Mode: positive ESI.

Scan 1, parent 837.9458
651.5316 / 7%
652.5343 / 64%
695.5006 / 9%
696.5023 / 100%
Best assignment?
No annotation. RT = 343 s

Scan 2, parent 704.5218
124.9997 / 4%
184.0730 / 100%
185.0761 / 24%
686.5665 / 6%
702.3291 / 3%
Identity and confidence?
Level 3: PC 30:1 | C38H74NO8P | [M+H]+. Sum composition; the individual chains are not resolved. RT = 345 s.
Peak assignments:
- 124.9997: C2H6O4P+
- 184.0730: C5H15NO4P+

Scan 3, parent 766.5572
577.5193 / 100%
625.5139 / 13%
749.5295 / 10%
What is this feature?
PG 34:1, C40H77O10P, [M+NH4]+; phosphatidylglycerol (or its isomer BMP) by its class-specific fragments. RT = 346 s.
Peak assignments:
- 577.5193: C37H69O4+
- 625.5139: C34H74O7P+
- 749.5295: C40H78O10P+ (loss of NH3)

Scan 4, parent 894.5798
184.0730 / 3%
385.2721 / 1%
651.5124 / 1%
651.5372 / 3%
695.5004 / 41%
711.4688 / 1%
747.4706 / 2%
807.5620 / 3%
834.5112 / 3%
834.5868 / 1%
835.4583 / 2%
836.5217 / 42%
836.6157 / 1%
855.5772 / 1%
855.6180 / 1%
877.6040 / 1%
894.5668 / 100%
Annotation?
No confident match or formula. RT = 347 s

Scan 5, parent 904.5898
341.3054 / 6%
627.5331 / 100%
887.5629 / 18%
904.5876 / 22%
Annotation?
Likely formula C47H83O13P ([M+NH4]+, ion C47H87NO13P+). Likely class: Glycerophospholipids. (p = 0.99). RT = 347 s.
Peak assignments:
- 341.3054: C21H41O3+
- 627.5331: C41H71O4+
- 887.5629: C47H84O13P+ (loss of NH3)
- 904.5876: C47H87NO13P+ precursor

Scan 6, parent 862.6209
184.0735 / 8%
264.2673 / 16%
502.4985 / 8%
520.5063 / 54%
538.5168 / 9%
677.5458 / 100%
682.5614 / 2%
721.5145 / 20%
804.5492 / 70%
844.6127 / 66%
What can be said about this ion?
Likely formula C46H87NO13 ([M+H]+, ion C46H88NO13+). Likely class: Sphingolipids. (p = 0.97). RT = 349 s.
Peak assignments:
- 264.2673: C18H34N+
- 502.4985: C34H64NO+
- 520.5063: C34H66NO2+
- 538.5168: C34H68NO3+
- 804.5492: C42H78NO13+ (loss of C4H10)
- 844.6127: C46H86NO12+ (loss of H2O)

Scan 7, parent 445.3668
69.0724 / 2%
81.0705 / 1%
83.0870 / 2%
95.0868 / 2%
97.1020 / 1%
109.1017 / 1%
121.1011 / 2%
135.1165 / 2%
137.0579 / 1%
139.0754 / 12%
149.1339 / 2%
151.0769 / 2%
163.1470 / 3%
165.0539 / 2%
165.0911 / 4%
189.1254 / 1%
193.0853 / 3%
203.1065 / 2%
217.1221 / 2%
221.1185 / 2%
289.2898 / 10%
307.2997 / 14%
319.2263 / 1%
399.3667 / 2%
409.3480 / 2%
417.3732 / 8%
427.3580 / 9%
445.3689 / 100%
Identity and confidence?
Ion formula C29H49O3+; adduct and structure open. (p = 0.98). RT = 353 s.
Peak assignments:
- 81.0705: C6H9+
- 97.1020: C7H13+
- 109.1017: C8H13+
- 121.1011: C9H13+
- 135.1165: C10H15+
- 139.0754: C8H11O2+
- 165.0539: C9H9O3+
- 165.0911: C10H13O2+
- 193.0853: C11H13O3+
- 203.1065: C13H15O2+
- 217.1221: C14H17O2+
- 221.1185: C13H17O3+
- 289.2898: C21H37+
- 307.2997: C21H39O+
- 319.2263: C20H31O3+
- 409.3480: C29H45O+ (loss of 2 H2O)
- 417.3732: C28H49O2+ (loss of CO)
- 427.3580: C29H47O2+ (loss of H2O)
- 445.3689: C29H49O3+ precursor

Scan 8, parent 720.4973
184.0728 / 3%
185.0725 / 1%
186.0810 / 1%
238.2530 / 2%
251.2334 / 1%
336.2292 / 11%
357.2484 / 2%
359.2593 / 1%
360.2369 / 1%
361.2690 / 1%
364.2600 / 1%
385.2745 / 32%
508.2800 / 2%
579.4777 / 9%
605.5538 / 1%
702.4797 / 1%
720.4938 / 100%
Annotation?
Ion formula C41H71NO7P+; adduct and structure open. Likely class: Glycerophospholipids. (p = 0.99). RT = 353 s.
Peak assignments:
- 184.0728: C5H15NO4P+
- 238.2530: C16H32N+
- 336.2292: C16H35NO4P+
- 385.2745: C25H37O3+
- 508.2800: C27H43NO6P+
- 579.4777: C39H63O3+
- 720.4938: C41H71NO7P+ precursor

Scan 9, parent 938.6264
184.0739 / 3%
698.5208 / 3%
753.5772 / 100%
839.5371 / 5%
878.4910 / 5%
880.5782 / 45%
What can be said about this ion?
No confident match or formula. RT = 355 s

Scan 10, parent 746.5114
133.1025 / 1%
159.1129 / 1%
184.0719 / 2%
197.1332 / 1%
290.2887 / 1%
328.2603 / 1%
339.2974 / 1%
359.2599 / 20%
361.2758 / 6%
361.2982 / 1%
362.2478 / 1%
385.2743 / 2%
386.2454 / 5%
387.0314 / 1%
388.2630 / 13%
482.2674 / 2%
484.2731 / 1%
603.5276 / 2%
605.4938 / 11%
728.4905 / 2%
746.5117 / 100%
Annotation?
Ion formula C43H73NO7P+; adduct and structure open. Likely class: Glycerophospholipids. (p = 1.00). RT = 355 s.
Peak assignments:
- 359.2599: C23H35O3+
- 385.2743: C25H37O3+
- 386.2454: C20H37NO4P+
- 482.2674: C25H41NO6P+
- 605.4938: C41H65O3+
- 746.5117: C43H73NO7P+ precursor

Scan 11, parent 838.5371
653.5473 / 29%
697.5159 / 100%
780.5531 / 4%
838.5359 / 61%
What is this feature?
Fragments are those of a phosphatidylethanolamine. Mass fits PE 44:11, C49H76NO8P, as [M+H]+. Only the total of carbons and double bonds is known. RT = 356 s.
Peak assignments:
- 653.5473: C43H73O4+
- 838.5359: C49H77NO8P+ precursor

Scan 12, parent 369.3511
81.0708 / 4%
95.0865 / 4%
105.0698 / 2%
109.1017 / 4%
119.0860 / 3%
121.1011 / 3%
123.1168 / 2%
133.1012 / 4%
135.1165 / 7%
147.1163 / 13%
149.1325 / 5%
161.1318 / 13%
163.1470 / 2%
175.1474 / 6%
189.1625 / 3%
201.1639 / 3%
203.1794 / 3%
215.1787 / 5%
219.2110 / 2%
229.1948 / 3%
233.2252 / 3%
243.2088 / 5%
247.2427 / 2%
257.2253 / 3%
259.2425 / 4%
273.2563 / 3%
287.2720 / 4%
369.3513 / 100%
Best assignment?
Ion formula C27H45+; adduct and structure open. (p = 1.00). RT = 360 s.
Peak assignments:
- 81.0708: C6H9+
- 95.0865: C7H11+
- 105.0698: C8H9+
- 109.1017: C8H13+
- 119.0860: C9H11+
- 121.1011: C9H13+
- 123.1168: C9H15+
- 133.1012: C10H13+
- 135.1165: C10H15+
- 147.1163: C11H15+
- 149.1325: C11H17+
- 161.1318: C12H17+
- 175.1474: C13H19+
- 201.1639: C15H21+
- 203.1794: C15H23+
- 215.1787: C16H23+
- 219.2110: C16H27+
- 229.1948: C17H25+
- 233.2252: C17H29+
- 247.2427: C18H31+
- 257.2253: C19H29+
- 259.2425: C19H31+
- 273.2563: C20H33+ (loss of C7H12)
- 287.2720: C21H35+ (loss of C6H10)
- 369.3513: C27H45+ precursor

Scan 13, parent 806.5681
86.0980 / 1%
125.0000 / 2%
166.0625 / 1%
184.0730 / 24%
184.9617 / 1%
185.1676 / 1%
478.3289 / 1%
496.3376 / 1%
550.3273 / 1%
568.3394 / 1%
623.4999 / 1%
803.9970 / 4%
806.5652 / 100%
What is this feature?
Lipid: PC 38:6 (C46H80NO8P, [M+H]+). Only the total of carbons and double bonds is known. RT = 364 s.
Peak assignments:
- 125.0000: C2H6O4P+
- 184.0730: C5H15NO4P+
- 496.3376: C24H51NO7P+
- 806.5652: C46H81NO8P+ precursor

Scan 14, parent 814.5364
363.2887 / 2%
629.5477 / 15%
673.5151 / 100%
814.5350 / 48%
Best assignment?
Lipid: PE 42:9 (C47H76NO8P, [M+H]+). Only the total of carbons and double bonds is known. RT = 364 s.
Peak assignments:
- 629.5477: C41H73O4+
- 814.5350: C47H77NO8P+ precursor

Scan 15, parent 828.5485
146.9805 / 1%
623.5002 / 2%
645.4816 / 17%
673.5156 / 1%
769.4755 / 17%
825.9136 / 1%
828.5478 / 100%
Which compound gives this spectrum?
Likely formula C46H80NO8P ([M+Na]+, ion C46H80NNaO8P+). Likely class: Glycerophospholipids. (p = 0.92). RT = 365 s.
Peak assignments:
- 769.4755: C43H71NaO8P+ (loss of C3H9N)
- 828.5478: C46H80NNaO8P+ precursor

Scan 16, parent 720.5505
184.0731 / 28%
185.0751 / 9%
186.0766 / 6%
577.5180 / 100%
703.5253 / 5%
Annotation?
Ion formula C39H79NO8P+; adduct and structure open. Likely class: Glycerophospholipids. (p = 0.98). RT = 371 s.
Peak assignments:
- 184.0731: C5H15NO4P+
- 577.5180: C37H69O4+
- 703.5253: C39H76O8P+ (loss of NH3)

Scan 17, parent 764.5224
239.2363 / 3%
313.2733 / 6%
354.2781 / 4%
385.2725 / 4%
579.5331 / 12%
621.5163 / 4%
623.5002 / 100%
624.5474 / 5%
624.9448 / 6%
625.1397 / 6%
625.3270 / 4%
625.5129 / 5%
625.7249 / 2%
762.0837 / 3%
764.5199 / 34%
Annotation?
[M+H]+ of PE 38:6, C43H74NO8P (rule-based lipid annotation). Sum composition; the individual chains are not resolved. RT = 371 s.
Peak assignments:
- 313.2733: C19H37O3+
- 579.5331: C37H71O4+
- 764.5199: C43H75NO8P+ precursor

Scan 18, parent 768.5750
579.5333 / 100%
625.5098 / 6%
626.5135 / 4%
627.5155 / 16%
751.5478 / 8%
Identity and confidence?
Fragments are those of a phosphatidylglycerol (or its isomer BMP). Mass fits PG 34:0, C40H79O10P, as [M+NH4]+. RT = 374 s.
Peak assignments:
- 579.5333: C37H71O4+
- 626.5135: C33H73NO7P+
- 751.5478: C40H80O10P+ (loss of NH3)

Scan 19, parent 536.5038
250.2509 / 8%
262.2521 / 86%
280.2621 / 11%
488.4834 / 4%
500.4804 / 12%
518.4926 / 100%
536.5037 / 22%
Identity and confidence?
Likely formula C34H65NO3 ([M+H]+, ion C34H66NO3+). Likely class: Sphingolipids. (p = 1.00). RT = 378 s.
Peak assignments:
- 262.2521: C18H32N+
- 280.2621: C18H34NO+
- 500.4804: C34H62NO+ (loss of 2 H2O)
- 518.4926: C34H64NO2+ (loss of H2O)
- 536.5037: C34H66NO3+ precursor

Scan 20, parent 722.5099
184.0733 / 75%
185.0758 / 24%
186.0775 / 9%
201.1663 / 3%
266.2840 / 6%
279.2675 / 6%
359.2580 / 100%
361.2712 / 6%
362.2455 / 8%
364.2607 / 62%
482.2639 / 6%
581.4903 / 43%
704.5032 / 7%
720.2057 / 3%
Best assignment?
Ion formula C41H73NO7P+; adduct and structure open. (p = 1.00). RT = 381 s.
Peak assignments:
- 184.0733: C5H15NO4P+
- 266.2840: C18H36N+
- 279.2675: C19H35O+
- 359.2580: C23H35O3+
- 362.2455: C18H37NO4P+
- 364.2607: C18H39NO4P+
- 482.2639: C25H41NO6P+
- 704.5032: C41H71NO6P+ (loss of H2O)

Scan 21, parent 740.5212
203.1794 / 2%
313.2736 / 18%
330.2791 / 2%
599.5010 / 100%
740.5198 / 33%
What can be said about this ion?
Fragments are those of a phosphatidylethanolamine. Mass fits PE 36:4, C41H74NO8P, as [M+H]+. Sum composition; the individual chains are not resolved. RT = 381 s.
Peak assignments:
- 313.2736: C19H37O3+
- 599.5010: C39H67O4+
- 740.5198: C41H75NO8P+ precursor

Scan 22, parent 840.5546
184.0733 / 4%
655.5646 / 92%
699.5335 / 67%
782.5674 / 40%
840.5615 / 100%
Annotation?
Fragments are those of a phosphatidylethanolamine. Mass fits PE 44:10, C49H78NO8P, as [M+H]+. RT = 383 s.
Peak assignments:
- 655.5646: C43H75O4+
- 840.5615: C49H79NO8P+ precursor

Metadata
Organism: Mus musculus
Study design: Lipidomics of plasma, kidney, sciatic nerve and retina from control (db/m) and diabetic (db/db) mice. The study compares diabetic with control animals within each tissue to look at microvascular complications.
Material: retina
Health: diabetic
Enos background: +/+
Genotype: db/db
Dataset: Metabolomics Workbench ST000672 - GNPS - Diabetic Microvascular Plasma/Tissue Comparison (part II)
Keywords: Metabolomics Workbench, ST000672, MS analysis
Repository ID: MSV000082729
